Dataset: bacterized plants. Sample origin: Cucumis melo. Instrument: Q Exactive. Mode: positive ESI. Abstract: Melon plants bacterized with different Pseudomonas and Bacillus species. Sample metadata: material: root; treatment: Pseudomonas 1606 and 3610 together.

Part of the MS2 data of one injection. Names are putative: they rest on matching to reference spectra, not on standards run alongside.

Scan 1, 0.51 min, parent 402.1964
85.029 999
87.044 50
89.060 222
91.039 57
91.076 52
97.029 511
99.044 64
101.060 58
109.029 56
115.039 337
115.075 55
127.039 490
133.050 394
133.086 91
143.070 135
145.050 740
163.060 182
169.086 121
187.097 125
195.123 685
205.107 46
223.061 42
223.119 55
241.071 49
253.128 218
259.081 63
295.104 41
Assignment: C15H32NO11+; most likely C15H28O11 as [M+NH4]+. No structure assigned. Confidence 0.98.
Peak formulas, by exact mass: 85.029 C4H5O2+; 87.044 C4H7O2+; 89.060 C4H9O2+; 91.039 C3H7O3+; 91.076 C4H11O2+; 97.029 C5H5O2+; 99.044 C5H7O2+; 101.060 C5H9O2+; 109.029 C6H5O2+; 115.039 C5H7O3+; 115.075 C6H11O2+; 127.039 C6H7O3+; 133.050 C5H9O4+; 133.086 C6H13O3+; 143.070 C7H11O3+; 145.050 C6H9O4+; 163.060 C6H11O5+; 169.086 C9H13O3+; 187.097 C9H15O4+; 195.123 C8H19O5+; 205.107 C9H17O5+; 223.119 C9H19O6+; 253.128 C10H21O7+

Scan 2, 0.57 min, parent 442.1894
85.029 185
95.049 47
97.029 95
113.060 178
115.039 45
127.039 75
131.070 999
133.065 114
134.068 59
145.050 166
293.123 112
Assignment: C17H32NO12+; most likely C17H28O12 as [M+NH4]+. No structure assigned. Confidence 0.99.
Peak formulas, by exact mass: 85.029 C4H5O2+; 95.049 C6H7O+; 97.029 C5H5O2+; 113.060 C6H9O2+; 115.039 C5H7O3+; 127.039 C6H7O3+; 131.070 C6H11O3+; 133.065 C9H9O+; 145.050 C6H9O4+; 293.123 C12H21O8+

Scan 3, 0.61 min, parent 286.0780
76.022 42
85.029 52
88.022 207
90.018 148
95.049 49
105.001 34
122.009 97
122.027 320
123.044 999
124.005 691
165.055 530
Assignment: Unknown.

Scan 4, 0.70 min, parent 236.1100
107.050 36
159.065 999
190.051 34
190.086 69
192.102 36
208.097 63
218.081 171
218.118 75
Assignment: Unassigned.

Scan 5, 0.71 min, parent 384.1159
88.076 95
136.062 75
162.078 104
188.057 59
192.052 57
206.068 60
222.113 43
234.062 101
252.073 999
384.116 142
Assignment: C14H17N5O8, seen as [M+H]+. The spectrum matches S-N6-succinyladenosine, O=C(O)CC(Nc1ncnc2c1ncn2C1OC(CO)C(O)C1O)C(=O)O (MSI level 2). Belongs to Nucleosides, nucleotides, and analogues / Purine nucleosides.
Peak formulas, by exact mass: 136.062 C5H6N5+ protonated adenine; 162.078 C7H8N5+; 188.057 C8H6N5O+; 192.052 C7H6N5O2+; 206.068 C8H8N5O2+; 252.073 C9H10N5O4+ from *n1cnc2c(NC(CC(=O)O)C(=O)O)ncnc21; 384.116 precursor

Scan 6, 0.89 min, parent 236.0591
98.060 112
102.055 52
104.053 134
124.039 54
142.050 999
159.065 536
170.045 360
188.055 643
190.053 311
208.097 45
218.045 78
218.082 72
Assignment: C8H14NO5S+; most likely C8H13NO5S as [M+H]+. No structure assigned. Class: Carboxylic acids and derivatives. Confidence 0.98.
Peak formulas, by exact mass: 98.060 C5H8NO+; 102.055 C4H8NO2+; 104.053 C4H10NS+; 124.039 C6H6NO2+; 142.050 C6H8NO3+ loss of C2H6O2S; 159.065 C7H11O4+ loss of CH3NOS; 170.045 C7H8NO4+ loss of CH6OS; 188.055 C7H10NO5+ loss of CH4S; 190.053 C7H12NO3S+ loss of CH2O2
Structure candidates for C8H13NO5S [M+H]+, most likely first: 2-[(2-carboxyacetyl)amino]-4-methylsulfanylbutanoic acid, CSCCC(NC(=O)CC(=O)O)C(=O)O (in silico): 14%; CSCC(NC(=O)C(C)C(=O)O)C(=O)O: 3%; other: 83%

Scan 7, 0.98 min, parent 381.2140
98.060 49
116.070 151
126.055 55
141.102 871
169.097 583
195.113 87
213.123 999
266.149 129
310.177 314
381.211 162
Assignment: C18H29N4O5+; most likely C18H28N4O5 as [M+H]+. No structure assigned. Class: Polypeptides. Confidence 1.00.
Peak formulas, by exact mass: 98.060 C5H8NO+; 116.070 C5H10NO2+; 126.055 C6H8NO2+; 141.102 C7H13N2O+; 169.097 C8H13N2O2+; 195.113 C10H15N2O2+; 213.123 C10H17N2O3+; 266.149 C13H20N3O3+; 310.177 C15H24N3O4+ loss of C3H5NO; 381.211 precursor
Structure candidates for C18H28N4O5 [M+H]+, most likely first: CC(N)C(=O)N1CCCC1C(=O)N1CCCC1C(=O)N1CCCC1C(=O)O (in silico): 21%; other: 79%

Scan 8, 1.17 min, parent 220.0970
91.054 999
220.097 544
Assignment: Composition C12H14NO3+; not identified further. Confidence 0.91.
Peak formulas, by exact mass: 91.054 C7H7+; 220.097 precursor

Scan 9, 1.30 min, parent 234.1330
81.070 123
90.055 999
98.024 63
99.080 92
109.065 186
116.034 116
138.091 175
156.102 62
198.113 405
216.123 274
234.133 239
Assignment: C10H20NO5+; most likely C10H19NO5 as [M+H]+. No structure assigned. Confidence 1.00.
Peak formulas, by exact mass: 81.070 C6H9+; 90.055 C3H8NO2+; 98.024 C4H4NO2+; 99.080 C6H11O+; 109.065 C7H9O+; 116.034 C4H6NO3+; 138.091 C8H12NO+ loss of C2H8O4; 156.102 C8H14NO2+ loss of C2H6O3; 198.113 C10H16NO3+ loss of 2 H2O; 216.123 C10H18NO4+ loss of H2O; 234.133 precursor
Structure candidates for C10H19NO5 [M+H]+, most likely first: CC(O)C(C)(C)C(O)C(=O)NCCC(=O)O: 20%; CCC(C)(CO)C(O)C(=O)NCCC(=O)O (in silico): 10%; CC(C)(CCO)C(O)C(=O)NCCC(=O)O: 3%; other: 67%

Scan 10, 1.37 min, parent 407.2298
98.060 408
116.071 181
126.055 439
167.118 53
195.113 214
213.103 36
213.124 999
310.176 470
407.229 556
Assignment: C20H31N4O5+; most likely C20H30N4O5 as [M+H]+. No structure assigned. Confidence 0.98.
Peak formulas, by exact mass: 98.060 C5H8NO+; 116.071 C5H10NO2+; 126.055 C6H8NO2+; 167.118 C9H15N2O+; 195.113 C10H15N2O2+; 213.124 C10H17N2O3+; 310.176 C15H24N3O4+ loss of C5H7NO; 407.229 precursor
Structure candidates for C20H30N4O5 [M+H]+, most likely first: O=C(O)C1CCCN1C(=O)C1CCCN1C(=O)C1CCCN1C(=O)C1CCCN1 (in silico): 22%; O=C(OC(=O)C1CCCN1C(=O)C1CCCN1)C1CCCN1C(=O)C1CCCN1: 4%; other: 74%

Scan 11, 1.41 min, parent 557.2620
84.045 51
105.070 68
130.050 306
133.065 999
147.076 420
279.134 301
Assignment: Composition C28H37N4O8+; not identified further. Class: Carboxylic acids and derivatives. Confidence 0.95.
Peak formulas, by exact mass: 84.045 C4H6NO+; 105.070 C8H9+; 130.050 C5H8NO3+; 133.065 C9H9O+; 147.076 C5H11N2O3+; 279.134 C14H19N2O4+
Structure candidates for C14H18N2O4 [2M+H]+, most likely first: NC(CCC(=O)NC1CCOc2ccccc21)C(=O)O (in silico): 12%; NC(=O)CCC(NCC=Cc1ccc(O)cc1)C(=O)O (in silico): 6%; other: 82%

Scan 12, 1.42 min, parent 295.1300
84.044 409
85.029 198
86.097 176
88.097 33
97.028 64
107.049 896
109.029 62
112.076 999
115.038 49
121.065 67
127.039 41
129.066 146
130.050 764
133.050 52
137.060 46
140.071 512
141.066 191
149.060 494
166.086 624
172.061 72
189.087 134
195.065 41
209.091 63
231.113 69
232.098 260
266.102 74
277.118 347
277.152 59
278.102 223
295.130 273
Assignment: C14H19N2O5+; most likely C14H18N2O5 as [M+H]+. No structure assigned. Confidence 0.94.
Peak formulas, by exact mass: 84.044 C4H6NO+; 85.029 C4H5O2+; 86.097 C5H12N+; 97.028 C5H5O2+; 107.049 C7H7O+; 109.029 C6H5O2+; 112.076 C6H10NO+; 115.038 C5H7O3+; 121.065 C8H9O+; 127.039 C6H7O3+; 129.066 C5H9N2O2+; 130.050 C5H8NO3+; 133.050 C5H9O4+; 137.060 C8H9O2+; 140.071 C7H10NO2+; 141.066 C6H9N2O2+; 149.060 C9H9O2+; 166.086 C9H12NO2+; 172.061 C7H10NO4+; 189.087 C7H13N2O4+; 195.065 C10H11O4+; 209.091 C10H13N2O3+ loss of C4H6O2; 231.113 C13H15N2O2+ loss of CH2O2 + H2O; 232.098 C13H14NO3+ loss of CH5NO2; 266.102 C13H16NO5+ loss of CH3N; 277.118 C14H17N2O4+ loss of H2O; 278.102 C14H16NO5+ loss of NH3; 295.130 precursor
Structure candidates for C14H18N2O5 [M+H]+, most likely first: NC(=O)CCC(NC(=O)CCc1ccc(O)cc1)C(=O)O (in silico): 14%; Glutamylphenylalanine, NC(CCC(=O)NC(Cc1ccccc1)C(=O)O)C(=O)O: 8%; other: 78%

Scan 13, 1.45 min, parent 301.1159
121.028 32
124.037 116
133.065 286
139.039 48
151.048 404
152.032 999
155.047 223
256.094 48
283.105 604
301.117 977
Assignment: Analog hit: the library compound | COc1cc(CNC(CCC(N)=O)C(=O)O)cc(OC)c1O | [M+Na]+ | delta -34.0055 | -H2O2. (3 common, 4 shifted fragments) Ion C14H18N2NaO4+, neutral C14H18N2O4. Treat the relationship as a lead only.
Peak formulas, by exact mass: 124.037 C4H7NNaO2+; 133.065 C9H9O+; 151.048 C5H8N2NaO2+; 152.032 C5H7NNaO3+; 155.047 C9H8NaO+; 283.105 C14H16N2NaO3+ loss of H2O; 301.117 precursor

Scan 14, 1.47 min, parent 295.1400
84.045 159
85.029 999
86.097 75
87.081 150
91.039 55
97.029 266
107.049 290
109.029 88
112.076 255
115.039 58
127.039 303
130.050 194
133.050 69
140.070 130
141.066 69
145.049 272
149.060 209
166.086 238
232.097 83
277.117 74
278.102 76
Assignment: C12H23O8+; most likely C12H22O8 as [M+H]+. No structure assigned. Confidence 0.91.
Peak formulas, by exact mass: 85.029 C4H5O2+; 87.081 C5H11O+; 91.039 C3H7O3+; 97.029 C5H5O2+; 107.049 C7H7O+; 109.029 C6H5O2+; 115.039 C5H7O3+; 127.039 C6H7O3+; 133.050 C5H9O4+; 145.049 C6H9O4+; 149.060 C9H9O2+

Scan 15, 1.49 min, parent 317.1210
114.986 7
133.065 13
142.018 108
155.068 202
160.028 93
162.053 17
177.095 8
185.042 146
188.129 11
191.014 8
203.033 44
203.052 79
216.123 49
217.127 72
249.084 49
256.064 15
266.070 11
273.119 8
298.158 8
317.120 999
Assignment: C12H22NaO8+; most likely C12H22O8 as [M+Na]+. No structure assigned. Confidence 0.97.
Peak formulas, by exact mass: 133.065 C9H9O+; 155.068 C6H12NaO3+; 185.042 C6H10NaO5+; 203.052 C6H12NaO6+; 317.120 precursor

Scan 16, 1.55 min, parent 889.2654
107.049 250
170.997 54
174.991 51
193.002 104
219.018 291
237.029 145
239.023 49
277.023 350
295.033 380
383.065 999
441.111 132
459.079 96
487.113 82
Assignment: Unknown.

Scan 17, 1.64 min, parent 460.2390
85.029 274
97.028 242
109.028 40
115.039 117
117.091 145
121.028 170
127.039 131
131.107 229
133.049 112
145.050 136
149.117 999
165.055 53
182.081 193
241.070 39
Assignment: C18H38NO12+; most likely C18H34O12 as [M+NH4]+. No structure assigned. Confidence 0.95.
Peak formulas, by exact mass: 85.029 C4H5O2+; 97.028 C5H5O2+; 115.039 C5H7O3+; 117.091 C6H13O2+; 121.028 C7H5O2+; 127.039 C6H7O3+; 131.107 C7H15O2+; 133.049 C5H9O4+; 145.050 C6H9O4+; 149.117 C7H17O3+; 165.055 C9H9O3+; 182.081 C9H12NO3+

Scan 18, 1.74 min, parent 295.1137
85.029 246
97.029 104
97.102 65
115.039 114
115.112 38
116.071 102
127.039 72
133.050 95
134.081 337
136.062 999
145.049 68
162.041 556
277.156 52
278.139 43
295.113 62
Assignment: C11H15N6O4+; most likely C11H14N6O4 as [M+H]+. No structure assigned. Confidence 0.94.
Peak formulas, by exact mass: 85.029 C4H5O2+; 97.029 C5H5O2+; 97.102 C7H13+; 115.039 C5H7O3+; 116.071 C5H10NO2+; 127.039 C6H7O3+; 133.050 C5H9O4+; 134.081 C5H12NO3+; 136.062 C5H6N5+; 145.049 C6H9O4+; 162.041 C6H4N5O+; 295.113 precursor
Structure candidates for C11H14N6O4 [M+H]+, most likely first: COC(=O)C(NC(=O)Nc1ncnc2nc[nH]c12)C(C)O (in silico): 21%; other: 79%
